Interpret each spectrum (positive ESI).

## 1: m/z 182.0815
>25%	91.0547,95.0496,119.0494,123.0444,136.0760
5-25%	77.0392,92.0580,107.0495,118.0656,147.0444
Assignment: [M+H]+ of Tyrosine (C9H11NO3); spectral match. NC(Cc1ccc(O)cc1)C(=O)O. Compound class: Organic acids and derivatives / Carboxylic acids and derivatives. tR 22 s.
Assigned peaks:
- 77.0392 C6H5+ phenyl
- 91.0547 C7H7+ benzyl/tropylium
- 95.0496 C6H7O+ (*c1ccc(O)cc1)
- 107.0495 C7H7O+ hydroxybenzyl
- 118.0656 C8H8N+ loss of CH2O2 + H2O
- 119.0494 C8H7O+ loss of CH5NO2
- 123.0444 C7H7O2+ loss of C2H5NO
- 136.0760 C8H10NO+ tyrosine immonium
- 147.0444 C9H7O2+ loss of H2O + NH3

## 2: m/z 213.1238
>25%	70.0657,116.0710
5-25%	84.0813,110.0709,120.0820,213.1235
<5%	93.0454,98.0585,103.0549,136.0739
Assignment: Composition C10H17N2O3+; not identified further. Class: Carboxylic acids and derivatives. May be an in-source fragment. (p = 1.00). tR 23 s.
Assigned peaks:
- 70.0657 C4H8N+ loss of C6H9NO3
- 84.0813 C5H10N+ loss of C5H7NO3
- 116.0710 C5H10NO2+ loss of C5H7NO
- 213.1235 precursor

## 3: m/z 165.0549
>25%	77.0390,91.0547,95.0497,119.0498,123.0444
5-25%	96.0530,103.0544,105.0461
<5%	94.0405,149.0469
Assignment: Composition C9H9O3+; not identified further. (p = 1.00). tR 24 s.
Assigned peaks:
- 77.0390 C6H5+ loss of C3H4O3
- 91.0547 C7H7+ loss of C2H2O3
- 95.0497 C6H7O+ loss of C3H2O2
- 103.0544 C8H7+ loss of CH2O3
- 119.0498 C8H7O+ loss of CH2O2
- 123.0444 C7H7O2+ loss of C2H2O

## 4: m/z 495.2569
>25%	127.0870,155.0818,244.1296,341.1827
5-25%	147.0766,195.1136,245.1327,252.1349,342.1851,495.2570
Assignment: Ion C22H35N6O7+, likely [M+H]+ of C22H34N6O7; structure open. Class: Polypeptides. (p = 1.00). tR 32 s.
Assigned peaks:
- 127.0870 C6H11N2O+
- 147.0766 C5H11N2O3+
- 155.0818 C7H11N2O2+
- 195.1136 C10H15N2O2+
- 244.1296 C10H18N3O4+
- 252.1349 C12H18N3O3+
- 341.1827 C15H25N4O5+ loss of C7H10N2O2
- 495.2570 precursor
Candidates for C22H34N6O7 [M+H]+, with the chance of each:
- NCC(=O)N1CCCC1C(=O)N1CCCC1C(=O)N1CCCC1C(=O)NC(CCC(N)=O)C(=O)O (in silico): 0.23
- not listed: 0.77

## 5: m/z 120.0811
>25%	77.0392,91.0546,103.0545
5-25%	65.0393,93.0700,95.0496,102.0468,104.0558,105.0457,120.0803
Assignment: Composition C8H10N+; not identified further. (p = 1.00). tR 40 s.
Assigned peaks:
- 65.0393 C5H5+ loss of C3H5N
- 77.0392 C6H5+ loss of C2H5N
- 91.0546 C7H7+ loss of CH3N
- 93.0700 C7H9+ loss of HCN
- 103.0545 C8H7+ loss of NH3
- 120.0803 precursor

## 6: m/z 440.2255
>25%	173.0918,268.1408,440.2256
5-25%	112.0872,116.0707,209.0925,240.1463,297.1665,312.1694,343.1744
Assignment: Ion C18H30N7O6+, likely [M+H]+ of C18H29N7O6; structure open. Class: Polypeptides. (p = 0.97). tR 48 s.
Assigned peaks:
- 112.0872 C5H10N3+
- 116.0707 C5H10NO2+
- 173.0918 C7H13N2O3+
- 209.0925 C10H13N2O3+
- 240.1463 C10H18N5O2+
- 268.1408 C11H18N5O3+ loss of C7H12N2O3
- 297.1665 C12H21N6O3+ loss of C6H9NO3
- 440.2256 precursor
Candidates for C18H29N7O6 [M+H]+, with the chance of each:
- N=C(N)NCCCC(NC(=O)C1CCC(=O)N1)C(=O)NCC(=O)N1CCCC1C(=O)O (in silico): 0.21
- not listed: 0.79

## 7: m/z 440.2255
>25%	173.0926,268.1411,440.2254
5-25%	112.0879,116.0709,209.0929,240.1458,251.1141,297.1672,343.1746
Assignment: Ion C18H30N7O6+, likely [M+H]+ of C18H29N7O6; structure open. Class: Polypeptides. (p = 0.98). tR 50 s.
Assigned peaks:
- 112.0879 C5H10N3+
- 116.0709 C5H10NO2+
- 173.0926 C7H13N2O3+
- 209.0929 C10H13N2O3+
- 251.1141 C11H15N4O3+ loss of C7H15N3O3
- 268.1411 C11H18N5O3+ loss of C7H12N2O3
- 297.1672 C12H21N6O3+ loss of C6H9NO3
- 440.2254 precursor
Candidates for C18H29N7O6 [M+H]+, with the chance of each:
- N=C(N)NCCCC(NC(=O)C1CCC(=O)N1)C(=O)NCC(=O)N1CCCC1C(=O)O (in silico): 0.21
- not listed: 0.79

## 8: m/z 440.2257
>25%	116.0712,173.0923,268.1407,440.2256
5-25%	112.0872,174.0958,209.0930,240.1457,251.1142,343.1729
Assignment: Ion C18H30N7O6+, likely [M+H]+ of C18H29N7O6; structure open. Class: Polypeptides. (p = 0.98). tR 53 s.
Assigned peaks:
- 112.0872 C5H10N3+
- 116.0712 C5H10NO2+
- 173.0923 C7H13N2O3+
- 209.0930 C10H13N2O3+
- 251.1142 C11H15N4O3+ loss of C7H15N3O3
- 268.1407 C11H18N5O3+ loss of C7H12N2O3
- 343.1729 C13H23N6O5+ loss of C5H7NO
- 440.2256 precursor
Candidates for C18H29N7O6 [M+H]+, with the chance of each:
- N=C(N)NCCCC(NC(=O)C1CCC(=O)N1)C(=O)NCC(=O)N1CCCC1C(=O)O (in silico): 0.21
- not listed: 0.79

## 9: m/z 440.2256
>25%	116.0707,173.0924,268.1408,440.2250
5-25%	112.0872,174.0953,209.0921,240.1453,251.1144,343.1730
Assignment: Ion C18H30N7O6+, likely [M+H]+ of C18H29N7O6; structure open. Class: Polypeptides. (p = 0.99). tR 54 s.
Assigned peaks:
- 112.0872 C5H10N3+
- 116.0707 C5H10NO2+
- 173.0924 C7H13N2O3+
- 209.0921 C10H13N2O3+
- 251.1144 C11H15N4O3+ loss of C7H15N3O3
- 268.1408 C11H18N5O3+ loss of C7H12N2O3
- 343.1730 C13H23N6O5+ loss of C5H7NO
- 440.2250 precursor
Candidates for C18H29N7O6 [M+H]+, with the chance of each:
- N=C(N)NCCCC(NC(=O)C1CCC(=O)N1)C(=O)NCC(=O)N1CCCC1C(=O)O (in silico): 0.21
- not listed: 0.79

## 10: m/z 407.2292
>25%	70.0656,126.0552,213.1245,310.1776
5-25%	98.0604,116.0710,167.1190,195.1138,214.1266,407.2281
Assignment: Ion C20H31N4O5+, likely [M+H]+ of C20H30N4O5; structure open. (p = 0.97). tR 72 s.
Assigned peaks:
- 70.0656 C4H8N+
- 98.0604 C5H8NO+
- 116.0710 C5H10NO2+
- 126.0552 C6H8NO2+
- 167.1190 C9H15N2O+
- 195.1138 C10H15N2O2+
- 213.1245 C10H17N2O3+ loss of C10H14N2O2
- 310.1776 C15H24N3O4+ loss of C5H7NO
- 407.2281 precursor
Candidates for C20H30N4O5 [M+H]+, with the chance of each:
- O=C(O)C1CCCN1C(=O)C1CCCN1C(=O)C1CCCN1C(=O)C1CCCN1 (in silico): 0.22
- O=C(OC(=O)C1CCCN1C(=O)C1CCCN1)C1CCCN1C(=O)C1CCCN1: 0.04
- not listed: 0.74

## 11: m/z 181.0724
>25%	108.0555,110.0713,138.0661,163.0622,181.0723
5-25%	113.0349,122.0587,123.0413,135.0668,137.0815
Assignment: Neutral formula C7H8N4O2 ([M+H]+); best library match Theobromine, SMILES Cn1cnc2c1c(=O)[nH]c(=O)n2C. Belongs to Organoheterocyclic compounds > Imidazopyrimidines. tR 74 s.
Assigned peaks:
- 108.0555 C5H6N3+ loss of C2H3NO2
- 110.0713 C5H8N3+ loss of C2HNO2
- 113.0349 C4H5N2O2+ loss of C3H4N2
- 122.0587 C5H6N4+•
- 135.0668 C6H7N4+ loss of CH2O2
- 137.0815 C6H9N4+ loss of CO2
- 138.0661 C6H8N3O+ loss of HNCO
- 163.0622 C7H7N4O+ loss of H2O
- 181.0723 precursor

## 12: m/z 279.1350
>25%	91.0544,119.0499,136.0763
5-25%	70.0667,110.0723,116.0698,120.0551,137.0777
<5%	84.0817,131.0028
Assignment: [M+H]+ of C14H18N2O4. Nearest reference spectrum tyrosyl-proline, NC(Cc1ccc(O)cc1)C(=O)N1CCCC1C(=O)O; the fit is partial, so an isomer is as likely. Belongs to Organic acids and derivatives > Carboxylic acids and derivatives. tR 81 s.
Assigned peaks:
- 84.0817 C5H10N+ loss of C9H9NO4
- 91.0544 C7H7+ loss of C7H12N2O4
- 119.0499 C8H7O+ loss of C6H12N2O3
- 136.0763 C8H10NO+ loss of C6H9NO3

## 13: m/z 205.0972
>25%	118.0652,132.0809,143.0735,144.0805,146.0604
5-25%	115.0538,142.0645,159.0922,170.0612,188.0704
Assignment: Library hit: Tryptophan; C11H12N2O2; [M+H]+; NC(Cc1c[nH]c2ccccc12)C(=O)O. Class: Organoheterocyclic compounds > Indoles and derivatives. tR 87 s.
Assigned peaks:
- 115.0538 C9H7+ loss of C2H6N2O2
- 118.0652 C8H8N+ (*c1c[nH]c2ccccc12)
- 132.0809 C9H10N+ (*Cc1c[nH]c2ccccc12)
- 142.0645 C10H8N+ loss of CH5NO2
- 143.0735 C10H9N+•
- 144.0805 C10H10N+ loss of CH3NO2
- 146.0604 C9H8NO+ loss of C2H5NO
- 159.0922 C10H11N2+ tryptophan immonium
- 170.0612 C11H8NO+ loss of H2O + NH3
- 188.0704 C11H10NO2+ loss of NH3

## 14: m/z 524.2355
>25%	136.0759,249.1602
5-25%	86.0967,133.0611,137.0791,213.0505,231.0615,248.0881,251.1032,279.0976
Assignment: Ion C23H34N5O9+, likely [M+H]+ of C23H33N5O9; structure open. Class: Polypeptides. (p = 1.00). tR 96 s.
Assigned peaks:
- 86.0967 C5H12N+
- 133.0611 C4H9N2O3+
- 136.0759 C8H10NO+
- 213.0505 C8H9N2O5+
- 231.0615 C8H11N2O6+
- 248.0881 C8H14N3O6+
- 249.1602 C14H21N2O2+
- 251.1032 C12H15N2O4+
- 279.0976 C13H15N2O5+

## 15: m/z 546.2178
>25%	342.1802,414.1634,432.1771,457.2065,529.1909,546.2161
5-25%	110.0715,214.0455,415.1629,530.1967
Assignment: Ion C23H33N5NaO9+, likely [M+Na]+ of C23H33N5O9; structure open. Class: Polypeptides. (p = 0.94). tR 99 s.
Assigned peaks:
- 110.0715 C5H8N3+
- 342.1802 C17H25N3NaO3+
- 415.1629 C20H23N4O6+ loss of C3H10NNaO3
- 457.2065 C21H30N4NaO6+ loss of C2H3NO3
- 529.1909 C23H30N4NaO9+ loss of NH3
- 546.2161 precursor
Candidates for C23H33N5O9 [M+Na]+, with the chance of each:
- CC(C)CC(N)C(=O)NC(Cc1ccc(O)cc1)C(=O)NC(CC(=O)O)C(=O)NC(CC(N)=O)C(=O)O (in silico): 0.09
- CCC(C)C(N)C(=O)NC(Cc1ccc(O)cc1)C(=O)NC(CC(=O)O)C(=O)NC(CC(N)=O)C(=O)O (in silico): 0.07
- not listed: 0.84

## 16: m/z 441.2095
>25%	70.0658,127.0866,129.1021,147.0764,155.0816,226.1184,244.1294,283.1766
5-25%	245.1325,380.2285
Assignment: Ion C18H29N6O7+, likely [M+H]+ of C18H28N6O7; structure open. (p = 0.93). tR 137 s.
Assigned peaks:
- 70.0658 C4H8N+
- 127.0866 C6H11N2O+
- 129.1021 C6H13N2O+
- 147.0764 C5H11N2O3+
- 155.0816 C7H11N2O2+
- 226.1184 C10H16N3O3+
- 244.1294 C10H18N3O4+ loss of C8H11N3O3
Candidates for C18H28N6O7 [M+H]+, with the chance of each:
- NC(=O)CCC(NC(=O)C1CCCN1C(=O)C1CCCN1C(=O)CNC(N)=O)C(=O)O (in silico): 0.17
- not listed: 0.83

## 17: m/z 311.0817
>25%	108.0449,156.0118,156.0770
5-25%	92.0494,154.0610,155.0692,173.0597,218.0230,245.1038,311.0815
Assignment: [M+H]+, C12H14N4O4S, COc1cc(NS(=O)(=O)c2ccc(N)cc2)nc(OC)n1, Sulfadimethoxine [level 2] The spectrum does not separate it from Sulfadoxine (COc1ncnc(NS(=O)(=O)c2ccc(N)cc2)c1OC). Compound class: Benzenoids / Benzene and substituted derivatives. tR 244 s.
Assigned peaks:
- 92.0494 C6H6N+
- 108.0449 C6H6NO+
- 154.0610 C6H8N3O2+ loss of C6H7NO2S
- 156.0118 C6H6NO2S+ loss of C6H9N3O2
- 156.0770 C6H10N3O2+ loss of C6H5NO2S
- 218.0230 C6H8N3O4S+ loss of C6H7N
- 245.1038 C12H13N4O2+ loss of H2O2S
- 311.0815 precursor

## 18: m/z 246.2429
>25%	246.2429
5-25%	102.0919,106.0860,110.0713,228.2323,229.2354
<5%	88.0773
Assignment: Composition C14H32NO2+; not identified further. (p = 1.00). tR 280 s.
Assigned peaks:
- 228.2323 C14H30NO+ loss of H2O
- 246.2429 precursor

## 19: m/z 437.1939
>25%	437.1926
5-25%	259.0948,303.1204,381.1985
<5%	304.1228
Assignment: Composition C24H30NaO6+; not identified further. (p = 0.91). tR 380 s.
Assigned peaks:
- 259.0948 C13H16NaO4+ loss of C11H14O2
- 303.1204 C15H20NaO5+ loss of C9H10O
- 437.1926 precursor
Candidates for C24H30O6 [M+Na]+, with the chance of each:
- CCc1ccc(C2OC3COC(c4ccc(CC)cc4)OC3C(C(O)CO)O2)cc1: 0.12
- Dimethyldibenzylidene sorbitol, Cc1ccc(C2OC3COC(c4ccc(C)c(C)c4)OC3C(C(O)CO)O2)cc1C: 0.09
- not listed: 0.79

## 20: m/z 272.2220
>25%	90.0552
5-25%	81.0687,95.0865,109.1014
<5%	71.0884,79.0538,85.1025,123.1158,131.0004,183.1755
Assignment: Composition C15H30NO3+; not identified further. Class: Carboxylic acids and derivatives. (p = 1.00). tR 382 s.
Assigned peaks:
- 90.0552 C3H8NO2+ loss of C12H22O
- 95.0865 C7H11+ loss of C8H19NO3
- 109.1014 C8H13+ loss of C7H17NO3
- 183.1755 C12H23O+ loss of C3H7NO2

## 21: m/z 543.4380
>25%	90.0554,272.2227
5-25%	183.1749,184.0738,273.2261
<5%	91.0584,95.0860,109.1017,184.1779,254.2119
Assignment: Composition C30H59N2O6+; not identified further. Class: Carboxylic acids and derivatives. (p = 0.99). tR 386 s.
Assigned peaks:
- 90.0554 C3H8NO2+
- 183.1749 C12H23O+
- 272.2227 C15H30NO3+

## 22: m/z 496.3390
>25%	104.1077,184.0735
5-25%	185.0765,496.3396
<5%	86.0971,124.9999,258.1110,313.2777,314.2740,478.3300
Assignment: lysophosphatidylcholine; LPC 16:0; C24H50NO7P; [M+H]+. tR 400 s.
Assigned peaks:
- 86.0971 C5H12N+
- 104.1077 C5H14NO+
- 124.9999 C2H6O4P+
- 184.0735 C5H15NO4P+
- 496.3396 precursor

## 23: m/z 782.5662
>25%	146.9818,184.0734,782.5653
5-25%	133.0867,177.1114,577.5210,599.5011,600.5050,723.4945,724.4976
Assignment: Composition C42H82NNaO8P+; not identified further. Class: Glycerophospholipids. (p = 0.97). tR 426 s.
Assigned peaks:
- 146.9818 C2H5NaO4P+
- 577.5210 C37H69O4+
- 599.5011 C37H68NaO4+ loss of C5H14NO4P
- 723.4945 C39H73NaO8P+ loss of C3H9N
- 782.5653 precursor

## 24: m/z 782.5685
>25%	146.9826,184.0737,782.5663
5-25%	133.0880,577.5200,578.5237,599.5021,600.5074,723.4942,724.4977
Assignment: Composition C42H82NNaO8P+; not identified further. Class: Glycerophospholipids. (p = 0.97). tR 428 s.
Assigned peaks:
- 146.9826 C2H5NaO4P+
- 723.4942 C39H73NaO8P+ loss of C3H9N
- 782.5663 precursor

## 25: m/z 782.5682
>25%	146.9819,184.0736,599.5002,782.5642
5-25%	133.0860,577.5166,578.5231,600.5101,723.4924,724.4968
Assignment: Composition C42H82NNaO8P+; not identified further. Class: Glycerophospholipids. (p = 1.00). tR 436 s.
Assigned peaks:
- 146.9819 C2H5NaO4P+
- 577.5166 C35H70NaO4+
- 599.5002 C37H68NaO4+ loss of C5H14NO4P
- 723.4924 C39H73NaO8P+ loss of C3H9N
- 782.5642 precursor

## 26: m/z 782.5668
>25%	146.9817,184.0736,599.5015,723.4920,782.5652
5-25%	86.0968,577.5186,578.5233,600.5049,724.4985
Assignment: Composition C42H82NNaO8P+; not identified further. Class: Glycerophospholipids. (p = 0.97). tR 438 s.
Assigned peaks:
- 86.0968 C5H12N+
- 146.9817 C2H5NaO4P+
- 599.5015 C37H68NaO4+ loss of C5H14NO4P
- 723.4920 C39H73NaO8P+ loss of C3H9N
- 782.5652 precursor

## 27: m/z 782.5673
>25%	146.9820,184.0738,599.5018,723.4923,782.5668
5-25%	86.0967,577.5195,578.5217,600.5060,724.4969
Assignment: Composition C42H82NNaO8P+; not identified further. Class: Glycerophospholipids. (p = 0.97). tR 454 s.
Assigned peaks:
- 86.0967 C5H12N+
- 146.9820 C2H5NaO4P+
- 723.4923 C39H73NaO8P+ loss of C3H9N
- 782.5668 precursor

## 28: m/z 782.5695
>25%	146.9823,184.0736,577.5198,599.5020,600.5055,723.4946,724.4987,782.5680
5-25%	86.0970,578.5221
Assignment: Ion C42H82NNaO8P+, likely [M+Na]+ of C42H82NO8P; structure open. Class: Glycerophospholipids. (p = 0.96). tR 462 s.
Assigned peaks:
- 86.0970 C5H12N+
- 146.9823 C2H5NaO4P+
- 723.4946 C39H73NaO8P+ loss of C3H9N
- 782.5680 precursor

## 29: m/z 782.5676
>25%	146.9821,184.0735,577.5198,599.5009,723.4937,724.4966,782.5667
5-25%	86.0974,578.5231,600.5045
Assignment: Composition C42H82NNaO8P+; not identified further. Class: Glycerophospholipids. (p = 1.00). tR 472 s.
Assigned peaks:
- 86.0974 C5H12N+
- 146.9821 C2H5NaO4P+
- 599.5009 C37H68NaO4+ loss of C5H14NO4P
- 723.4937 C39H73NaO8P+ loss of C3H9N
- 782.5667 precursor

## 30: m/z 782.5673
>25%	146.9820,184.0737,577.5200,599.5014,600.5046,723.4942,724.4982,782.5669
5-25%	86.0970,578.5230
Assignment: Ion C42H82NNaO8P+, likely [M+Na]+ of C42H82NO8P; structure open. Class: Glycerophospholipids. (p = 0.96). tR 475 s.
Assigned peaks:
- 86.0970 C5H12N+
- 146.9820 C2H5NaO4P+
- 599.5014 C37H68NaO4+ loss of C5H14NO4P
- 723.4942 C39H73NaO8P+ loss of C3H9N
- 782.5669 precursor

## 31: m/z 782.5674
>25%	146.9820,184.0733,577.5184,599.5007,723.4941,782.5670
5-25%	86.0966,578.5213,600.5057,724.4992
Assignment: Composition C42H82NNaO8P+; not identified further. Class: Glycerophospholipids. (p = 0.97). tR 477 s.
Assigned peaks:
- 86.0966 C5H12N+
- 146.9820 C2H5NaO4P+
- 599.5007 C37H68NaO4+ loss of C5H14NO4P
- 723.4941 C39H73NaO8P+ loss of C3H9N
- 782.5670 precursor

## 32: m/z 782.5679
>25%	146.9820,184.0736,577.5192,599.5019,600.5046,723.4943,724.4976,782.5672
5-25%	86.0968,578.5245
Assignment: Composition C42H82NNaO8P+; not identified further. Class: Glycerophospholipids. (p = 1.00). tR 483 s.
Assigned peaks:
- 86.0968 C5H12N+
- 146.9820 C2H5NaO4P+
- 723.4943 C39H73NaO8P+ loss of C3H9N
- 782.5672 precursor

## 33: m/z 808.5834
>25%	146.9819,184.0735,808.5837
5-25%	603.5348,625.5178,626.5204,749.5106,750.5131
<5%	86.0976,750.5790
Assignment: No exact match. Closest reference: PC 36:1 ([M+Na]+ 810.5983), shifted by -2.0157 (-H2). So [M+Na]+ of C44H84NO8P. The link is tentative. tR 500 s.
Assigned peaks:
- 146.9819 C2H5NaO4P+
- 749.5106 C41H75NaO8P+ loss of C3H9N
- 808.5837 precursor

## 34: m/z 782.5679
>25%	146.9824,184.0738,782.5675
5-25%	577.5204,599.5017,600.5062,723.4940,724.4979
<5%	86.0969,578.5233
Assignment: Composition C42H82NNaO8P+; not identified further. Class: Glycerophospholipids. (p = 0.97). tR 508 s.
Assigned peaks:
- 146.9824 C2H5NaO4P+
- 723.4940 C39H73NaO8P+ loss of C3H9N
- 782.5675 precursor

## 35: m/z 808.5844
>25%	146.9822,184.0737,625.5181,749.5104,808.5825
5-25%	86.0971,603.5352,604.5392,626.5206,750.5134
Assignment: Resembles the [M+Na]+ spectrum of PC 36:1 (m/z 810.5983); the precursor differs by -H2. Likely C44H84NO8P, observed as [M+Na]+. Likely change: two fewer hydrogens (one more ring or double bond). Treat the relationship as a lead only. tR 508 s.
Assigned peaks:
- 146.9822 C2H5NaO4P+
- 749.5104 C41H75NaO8P+ loss of C3H9N
- 808.5825 precursor

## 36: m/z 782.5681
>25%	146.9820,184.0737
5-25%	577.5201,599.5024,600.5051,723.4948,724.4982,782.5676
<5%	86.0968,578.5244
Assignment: Composition C42H82NNaO8P+; not identified further. Class: Glycerophospholipids. (p = 0.97). tR 509 s.
Assigned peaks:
- 146.9820 C2H5NaO4P+
- 723.4948 C39H73NaO8P+ loss of C3H9N
- 782.5676 precursor

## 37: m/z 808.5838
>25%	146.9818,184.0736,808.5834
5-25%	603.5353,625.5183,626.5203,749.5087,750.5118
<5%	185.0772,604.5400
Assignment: Composition C44H84NNaO8P+; not identified further. Class: Glycerophospholipids. This ion alone may not settle the call. (p = 0.94). tR 510 s.
Assigned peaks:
- 146.9818 C2H5NaO4P+
- 749.5087 C41H75NaO8P+ loss of C3H9N
- 808.5834 precursor

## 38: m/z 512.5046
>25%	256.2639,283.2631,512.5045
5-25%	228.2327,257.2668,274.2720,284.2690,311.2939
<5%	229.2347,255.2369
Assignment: Composition C32H66NO3+; not identified further. Class: Fatty Acyls. (p = 0.94). tR 532 s.
Assigned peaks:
- 228.2327 C14H30NO+
- 256.2639 C16H34NO+
- 283.2631 C18H35O2+
- 311.2939 C20H39O2+
- 512.5045 precursor

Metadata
Source: Homo sapiens
Mass spectrometer: maXis
Sample metadata: extract: methanol; material: saliva; treatment: after tooth brushing; time: time point 9
Dataset: SEED - Saliva Metabolomics
